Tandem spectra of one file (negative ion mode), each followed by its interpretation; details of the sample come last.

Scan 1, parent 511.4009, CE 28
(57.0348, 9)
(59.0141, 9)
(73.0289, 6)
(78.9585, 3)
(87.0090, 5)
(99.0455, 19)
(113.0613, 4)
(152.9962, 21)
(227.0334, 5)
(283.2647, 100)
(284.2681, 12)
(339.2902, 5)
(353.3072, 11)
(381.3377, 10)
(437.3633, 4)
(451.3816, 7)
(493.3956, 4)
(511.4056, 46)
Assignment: Composition C30H55O6-; not identified further. (p = 0.97). Retention time: 365 s.
Assigned peaks: m/z 511.4056 C30H55O6- precursor | m/z 451.3816 C28H51O4- loss of C2H4O2 | m/z 381.3377 C24H45O3- | m/z 353.3072 C22H41O3- | m/z 339.2902 C21H39O3- | m/z 283.2647 C18H35O2- | m/z 99.0455 C5H7O2- | m/z 87.0090 C3H3O3- | m/z 73.0289 C3H5O2- | m/z 59.0141 C2H3O2- | m/z 57.0348 C3H5O-

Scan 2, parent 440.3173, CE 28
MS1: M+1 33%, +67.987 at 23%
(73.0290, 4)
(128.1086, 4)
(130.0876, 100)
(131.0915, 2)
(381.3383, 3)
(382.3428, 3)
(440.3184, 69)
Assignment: Likely formula C28H43NO3 ([M-H]-, ion C28H42NO3-). (p = 0.95). Retention time: 366 s.
Assigned peaks: m/z 440.3184 C28H42NO3- precursor | m/z 130.0876 C6H12NO2- | m/z 128.1086 C7H14NO-

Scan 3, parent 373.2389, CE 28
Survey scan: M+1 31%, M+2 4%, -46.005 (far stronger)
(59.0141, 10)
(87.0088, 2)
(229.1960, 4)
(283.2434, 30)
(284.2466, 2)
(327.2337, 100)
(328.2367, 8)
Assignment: Composition C23H33O4-; not identified further. Likely class: Fatty Acyls. (p = 1.00). Retention time: 366 s.
Assigned peaks: m/z 327.2337 C22H31O2- loss of CH2O2 | m/z 283.2434 C21H31- loss of C2H2O4 | m/z 229.1960 C17H25- | m/z 59.0141 C2H3O2-

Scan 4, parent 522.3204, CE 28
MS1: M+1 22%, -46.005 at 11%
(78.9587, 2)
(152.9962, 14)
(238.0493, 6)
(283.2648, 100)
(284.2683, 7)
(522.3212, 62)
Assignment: Composition C25H49NO8P-; not identified further. Likely class: Glycerophospholipids. (p = 1.00). Retention time: 366 s.
Assigned peaks: m/z 522.3212 C25H49NO8P- precursor | m/z 283.2648 C18H35O2- | m/z 238.0493 C7H13NO6P- | m/z 152.9962 C3H6O5P-

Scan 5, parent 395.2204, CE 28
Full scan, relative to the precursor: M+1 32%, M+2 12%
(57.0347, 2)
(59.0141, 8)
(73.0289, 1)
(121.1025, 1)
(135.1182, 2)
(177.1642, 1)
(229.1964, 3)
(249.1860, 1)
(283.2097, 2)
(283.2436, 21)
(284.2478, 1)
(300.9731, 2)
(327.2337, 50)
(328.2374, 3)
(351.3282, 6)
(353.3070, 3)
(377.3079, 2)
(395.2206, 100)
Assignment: [M-H+HCOONa]- of FA 22:6, C22H32O2. Another ion of the same compound would help confirm this. (p = 0.91). Retention time: 367 s.
Assigned peaks: m/z 395.2206 C23H32NaO4- precursor | m/z 327.2337 C22H31O2- loss of CHNaO2 | m/z 283.2436 C21H31- | m/z 229.1964 C17H25- | m/z 59.0141 C2H3O2-

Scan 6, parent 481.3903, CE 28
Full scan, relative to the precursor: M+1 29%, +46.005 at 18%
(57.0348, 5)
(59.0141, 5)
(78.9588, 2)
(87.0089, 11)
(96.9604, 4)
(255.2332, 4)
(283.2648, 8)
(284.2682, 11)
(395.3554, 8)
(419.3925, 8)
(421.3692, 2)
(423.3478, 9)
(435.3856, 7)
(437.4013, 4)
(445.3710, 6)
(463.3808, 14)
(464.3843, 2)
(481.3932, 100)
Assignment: Composition C29H53O5-; not identified further. (p = 0.97). Retention time: 367 s.
Assigned peaks: m/z 481.3932 C29H53O5- precursor | m/z 463.3808 C29H51O4- loss of H2O | m/z 445.3710 C29H49O3- loss of 2 H2O | m/z 437.4013 C28H53O3- loss of CO2 | m/z 435.3856 C28H51O3- loss of CH2O2 | m/z 423.3478 C26H47O4- loss of C3H6O | m/z 421.3692 C27H49O3- loss of C2H4O2 | m/z 283.2648 C18H35O2- | m/z 255.2332 C16H31O2- | m/z 87.0089 C3H3O3- | m/z 59.0141 C2H3O2- | m/z 57.0348 C3H5O-

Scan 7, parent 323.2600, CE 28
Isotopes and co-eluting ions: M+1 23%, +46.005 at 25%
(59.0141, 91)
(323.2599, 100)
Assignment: Composition C20H35O3-; not identified further. (p = 0.95). Retention time: 367 s.
Assigned peaks: m/z 323.2599 C20H35O3- precursor | m/z 59.0141 C2H3O2-

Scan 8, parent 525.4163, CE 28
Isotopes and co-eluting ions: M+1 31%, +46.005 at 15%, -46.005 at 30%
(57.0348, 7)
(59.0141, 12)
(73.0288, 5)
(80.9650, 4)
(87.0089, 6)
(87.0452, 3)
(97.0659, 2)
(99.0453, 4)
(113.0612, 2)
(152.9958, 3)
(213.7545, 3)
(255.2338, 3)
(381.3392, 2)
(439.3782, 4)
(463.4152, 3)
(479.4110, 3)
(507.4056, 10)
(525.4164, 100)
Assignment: Ion formula probably C31H57O6-. (p = 0.81). Retention time: 368 s.
Assigned peaks: m/z 525.4164 C31H57O6- precursor | m/z 507.4056 C31H55O5- loss of H2O | m/z 479.4110 C30H55O4- loss of CH2O2 | m/z 463.4152 C30H55O3- loss of CH2O3 | m/z 381.3392 C24H45O3- | m/z 255.2338 C16H31O2- | m/z 113.0612 C6H9O2- | m/z 99.0453 C5H7O2- | m/z 97.0659 C6H9O- | m/z 87.0452 C4H7O2- | m/z 87.0089 C3H3O3- | m/z 73.0288 C3H5O2- | m/z 59.0141 C2H3O2- | m/z 57.0348 C3H5O-

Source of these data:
Source: Mus musculus
Instrument: Thermo Q Exactive HF hybrid Orbitrap
This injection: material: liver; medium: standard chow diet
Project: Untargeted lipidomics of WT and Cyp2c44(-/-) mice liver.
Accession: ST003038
